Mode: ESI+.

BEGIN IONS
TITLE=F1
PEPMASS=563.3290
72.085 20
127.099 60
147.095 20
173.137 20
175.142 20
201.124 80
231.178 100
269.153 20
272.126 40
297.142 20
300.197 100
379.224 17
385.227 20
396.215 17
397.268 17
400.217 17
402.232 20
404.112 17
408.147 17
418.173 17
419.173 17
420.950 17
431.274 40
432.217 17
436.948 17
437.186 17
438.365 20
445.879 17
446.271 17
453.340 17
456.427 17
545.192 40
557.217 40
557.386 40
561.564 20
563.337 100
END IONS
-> No confident match or formula. Eluted at 3.8 min.

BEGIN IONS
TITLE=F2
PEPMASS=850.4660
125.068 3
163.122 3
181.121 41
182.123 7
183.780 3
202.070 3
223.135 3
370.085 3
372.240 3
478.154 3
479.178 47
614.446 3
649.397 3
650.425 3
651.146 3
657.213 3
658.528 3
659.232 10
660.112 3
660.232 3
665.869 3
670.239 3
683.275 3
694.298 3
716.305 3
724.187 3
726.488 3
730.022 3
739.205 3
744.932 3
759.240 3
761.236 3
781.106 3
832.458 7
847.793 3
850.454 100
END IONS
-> Unknown. Eluted at 3.8 min.

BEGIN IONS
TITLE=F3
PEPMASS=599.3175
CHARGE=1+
98.988 2
109.105 2
155.013 12
243.029 2
261.036 2
265.251 7
317.059 4 C16H14O5P+
335.073 3
338.242 2
339.287 100
340.290 4
374.146 2
419.251 4
420.259 2
427.294 3
541.376 2
563.287 4
564.285 2
END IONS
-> Ion C27H52O12P+, likely [M+H]+ of C27H51O12P; structure open. Likely class: Glycerophospholipids. Estimated probability 0.95. Eluted at 3.8 min.

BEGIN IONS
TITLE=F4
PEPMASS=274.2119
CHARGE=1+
41.041 2
42.036 2
44.052 2
46.071 2
55.055 3
59.065 9
60.057 2
69.071 4 C5H9+
70.065 2
83.091 2
84.083 100 C5H10N+
85.066 6 C5H9O+
86.097 43 C5H12N+
100.112 3
101.119 2
111.047 3
128.075 5
129.104 14 C6H13N2O+
142.085 2
144.105 44
152.068 2
161.131 21 C7H17N2O2+
179.152 2
184.135 2
194.117 2
197.172 2
212.130 3
225.159 2
228.180 2
274.210 2
END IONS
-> Ion C13H28N3O3+, likely [M+H]+ of C13H27N3O3; structure open. Likely class: Carboxylic acids and derivatives. Estimated probability 0.91. Eluted at 4.0 min.

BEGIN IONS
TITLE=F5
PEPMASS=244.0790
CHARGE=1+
55.057 2
57.037 2
58.068 3
59.077 2
83.000 15
85.033 79
100.113 6
101.013 14
101.953 2
111.004 8
112.055 3
118.088 100 C5H12NO2+
119.023 2
124.028 9
127.099 8
144.104 3
226.073 5
244.077 15
END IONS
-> Ion C8H15NNaO6+, likely [M+Na]+ of C8H15NO6; structure open. Likely class: Organooxygen compounds. This ion alone may not settle the call. Estimated probability 0.93. Eluted at 4.0 min.

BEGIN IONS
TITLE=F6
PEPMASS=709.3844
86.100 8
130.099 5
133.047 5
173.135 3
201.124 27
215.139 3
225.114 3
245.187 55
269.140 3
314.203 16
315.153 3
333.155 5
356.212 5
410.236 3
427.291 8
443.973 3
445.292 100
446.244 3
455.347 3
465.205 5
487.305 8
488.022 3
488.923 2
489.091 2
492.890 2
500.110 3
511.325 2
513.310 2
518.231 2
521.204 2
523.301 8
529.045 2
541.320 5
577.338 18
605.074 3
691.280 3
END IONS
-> Unassigned. Eluted at 4.0 min.

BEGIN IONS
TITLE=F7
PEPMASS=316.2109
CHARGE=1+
42.037 3
57.035 3
59.064 20
60.087 3
67.057 6
70.069 6
71.091 3
72.084 6
81.073 3
84.083 3
85.030 100 C4H5O2+
86.104 6
95.081 3
101.063 3
109.102 31 C8H13+
113.060 3
114.091 6 C6H12NO+
127.040 6 C6H7O3+
137.099 28
144.099 3
152.034 3
154.043 3
155.107 9 C9H15O2+
169.062 3
170.155 6 C10H20NO+
171.161 3
172.061 3
173.089 3
174.041 3
184.110 3
199.154 6
209.030 6
239.132 25 C13H19O4+ (C3H11NO lost)
267.027 6
283.048 40
298.104 6
END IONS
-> Ion formula C16H30NO5+; adduct and structure open. Likely class: Fatty Acyls. Estimated probability 0.97. Eluted at 4.1 min.

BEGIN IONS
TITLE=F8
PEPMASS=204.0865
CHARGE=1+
41.043 3
42.036 4
43.021 10
44.053 6
53.040 3
55.057 9
56.052 5
60.046 6
61.030 5
68.052 11
69.036 19
70.067 6 C4H8N+
72.046 6 C3H6NO+
80.051 9 C5H6N+
81.035 18 C5H5O+
82.069 3
83.014 5 C4H3O2+
84.047 58
86.100 4
87.103 3
96.047 68 C5H6NO+
97.031 29
98.062 23 C5H8NO+
99.047 3
100.040 3
101.023 2
102.014 2
102.969 2
108.047 7 C6H6NO+ (C2H8O4 lost)
109.029 23 C6H5O2+ (C2H9NO3 lost)
110.060 2
114.058 5
126.055 33 C6H8NO2+ (C2H6O3 lost)
138.057 100 C7H8NO2+ (CH6O3 lost)
144.068 41
END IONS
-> Ion formula C8H14NO5+; adduct and structure open. Likely class: Organooxygen compounds. Estimated probability 1.00. Eluted at 4.1 min.

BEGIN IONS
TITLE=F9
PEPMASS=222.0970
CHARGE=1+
43.021 4
53.042 2
55.020 3
56.052 4
60.046 5
61.030 3
68.052 3
69.035 7 C4H5O+
70.068 3
71.052 2
72.046 3
80.051 7 C5H6N+
81.035 9 C5H5O+
83.015 2
84.047 38
96.047 46 C5H6NO+
97.030 13 C5H5O2+
98.062 21 C5H8NO+
99.046 4 C5H7O2+
108.047 4
109.030 13 C6H5O2+
114.057 3
126.057 34 C6H8NO2+ (C2H8O4 lost)
127.040 3
138.057 100 C7H8NO2+ (CH8O4 lost)
144.068 37
END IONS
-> Ion C8H16NO6+, likely [M+H]+ of C8H15NO6; structure open. Likely class: Organooxygen compounds. Estimated probability 1.00. Eluted at 4.1 min.
Candidates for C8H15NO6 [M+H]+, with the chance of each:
  N-acetylglucosamine, CC(=O)NC1C(O)OC(CO)C(O)C1O 38%
  N-Acetyl-D-Mannosamine, CC(=O)NC(C=O)C(O)C(O)C(O)CO 11%
  CC(=O)NC(C(=O)C(O)CO)C(O)CO 4%
  something else 47%

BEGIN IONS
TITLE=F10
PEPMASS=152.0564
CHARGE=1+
43.033 3
55.030 3 C2H3N2+ (C3H3N3O lost)
65.016 2
80.026 4
82.041 5
107.037 5 C4H3N4+ (CH3NO lost)
109.054 5
110.038 41
135.032 100 C5H3N4O+ (NH3 lost)
152.058 12 C5H6N5O+ (precursor)
END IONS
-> Neutral formula C5H5N5O ([M+H]+); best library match guanine, SMILES c1(=O)nc(N)[nH]c2nc[nH]c12. The spectrum does not separate it from Isoguanine (Nc1nc(=O)[nH]c2nc[nH]c12). Compound class: Imidazopyrimidines. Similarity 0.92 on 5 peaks. Eluted at 4.1 min.

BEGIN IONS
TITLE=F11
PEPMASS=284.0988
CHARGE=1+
135.032 5 C5H3N4O+
152.060 100
158.120 4
END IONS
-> Ion formula C10H14N5O5+; adduct and structure open. Estimated probability 1.00. Eluted at 4.1 min.

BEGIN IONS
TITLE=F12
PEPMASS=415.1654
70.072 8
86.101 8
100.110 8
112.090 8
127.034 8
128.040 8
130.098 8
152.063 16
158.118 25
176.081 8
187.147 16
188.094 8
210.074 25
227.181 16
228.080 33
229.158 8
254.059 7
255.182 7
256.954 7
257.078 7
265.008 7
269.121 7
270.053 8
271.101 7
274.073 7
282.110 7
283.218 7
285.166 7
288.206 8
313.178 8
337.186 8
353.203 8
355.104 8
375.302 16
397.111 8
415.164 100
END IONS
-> Unassigned. Eluted at 4.1 min.

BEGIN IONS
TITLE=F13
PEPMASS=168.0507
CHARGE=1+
43.030 13
45.037 6
55.031 31
58.075 5
59.076 5
69.011 25
70.042 13
71.027 5
77.043 5
79.045 6
80.025 5 C3H2N3+ (C2H4N2O2 lost)
83.022 6
86.042 5
89.062 5
95.043 6
97.055 5
98.037 13
101.960 5
103.055 6
112.064 52
113.040 6
121.080 5
122.092 6
123.032 100 C4H3N4O+ (CH3NO lost)
125.041 6
126.033 13
127.991 5
135.014 5
140.057 40
150.048 6
151.027 25 C5H3N4O2+ (NH3 lost)
168.051 19 C5H6N5O2+ (precursor)
END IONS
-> Ion C5H6N5O2+, likely [M+H]+ of C5H5N5O2; structure open. Estimated probability 0.93. Eluted at 4.2 min.
Candidates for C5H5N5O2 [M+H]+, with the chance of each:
  8-Hydroxy-guanine, Nc1nc(=O)c2[nH]c(=O)[nH]c2[nH]1 32%
  2,8-Dihydroxyadenine, Nc1nc(O)nc2nc(O)[nH]c12 5%
  something else 63%

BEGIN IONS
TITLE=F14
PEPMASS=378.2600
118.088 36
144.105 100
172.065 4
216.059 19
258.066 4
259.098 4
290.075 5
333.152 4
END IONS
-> No annotation. Eluted at 4.3 min.

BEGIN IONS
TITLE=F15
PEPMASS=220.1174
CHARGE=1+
41.040 10 C3H5+
43.020 33 C2H3O+
45.036 5
54.990 3
57.071 11 C4H9+
59.052 20
67.058 14
69.071 16 C5H9+
70.031 33
72.046 59 C3H6NO+
73.032 3
74.027 3
76.955 2
79.061 2
81.072 3 C6H9+
83.051 4 C5H7O+
85.067 27
86.098 3 C5H12N+
90.057 100 C3H8NO2+
95.051 24 C6H7O+
96.082 7 C6H10N+
98.026 64 C4H4NO2+
98.977 29
99.081 2
99.979 6
102.970 8
103.077 4 C5H11O2+ (piece *C(O)C(C)(C)CO)
113.064 9
116.037 6
118.087 3
124.078 63 C7H10NO+ (C2H8O4 lost)
137.035 2
142.086 14 C7H12NO2+ (C2H6O3 lost)
177.139 3
184.096 10
202.107 4 C9H16NO4+ (H2O lost)
END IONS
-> pantothenic acid, C9H17NO5, [M+H]+, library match (level 2). SMILES CC(C)(CO)C(O)C(=O)NCCC(=O)O. Class: Organic oxygen compounds / Organooxygen compounds. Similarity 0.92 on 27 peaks. Eluted at 4.3 min.

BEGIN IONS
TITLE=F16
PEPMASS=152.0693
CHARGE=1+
42.034 4 C2H4N+
43.019 4 C2H3O+
46.977 10
48.994 4
53.041 4
56.052 26
58.072 5
59.073 5
59.995 4
61.016 10
62.021 4
63.010 50
63.957 4
65.041 5
66.049 4
67.054 5 C5H7+ (C3H3NO2 lost)
72.003 4
74.025 5 C2H4NO2+ (C6H6 lost)
74.934 4
77.041 10
78.035 5 C5H4N+ (C3H6O2 lost)
79.054 10 C6H7+ (C2H3NO2 lost)
80.054 5
82.044 4
89.024 4
90.046 4
90.919 4
91.045 4
92.056 5
93.061 10
94.065 5
106.066 100 C7H8N+ (CH2O2 lost)
107.077 10
108.086 15
110.039 10
134.061 26 C8H8NO+ (H2O lost)
END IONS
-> Ion formula C8H10NO2+; adduct and structure open. Estimated probability 0.99. Eluted at 4.4 min.

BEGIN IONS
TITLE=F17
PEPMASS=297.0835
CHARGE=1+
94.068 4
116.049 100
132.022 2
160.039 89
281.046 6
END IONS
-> Ion formula C14H14N2NaO4+; adduct and structure open. Likely class: Pyridines and derivatives. Estimated probability 0.99. Eluted at 4.5 min.

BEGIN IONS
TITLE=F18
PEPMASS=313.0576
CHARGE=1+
85.030 4
94.071 4
116.049 65 C8H6N+
132.022 100 C6H7KN+
138.059 6
160.037 50
176.011 59 C7H7KNO2+
281.056 4
END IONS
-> Ion formula C14H14KN2O4+; adduct and structure open. This ion alone may not settle the call. Estimated probability 0.94. Eluted at 4.5 min.

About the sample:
Species: Haliotis discus hannai
Mass spectrometer: ABI Sciex 5600 TripleTOF
Method: positive ion mode, HILIC
Treatment: 31 °C acute heat for 3 hours
Acclimation: 30 °C for 62 days
Material: hepatopancreas
This injection: heat exposure: group H exposure to 31°C for 3hours; chromatography: HILIC; Acquity UPLC BEH Amide (100 x 2.1mm, 1.7µm)
Project: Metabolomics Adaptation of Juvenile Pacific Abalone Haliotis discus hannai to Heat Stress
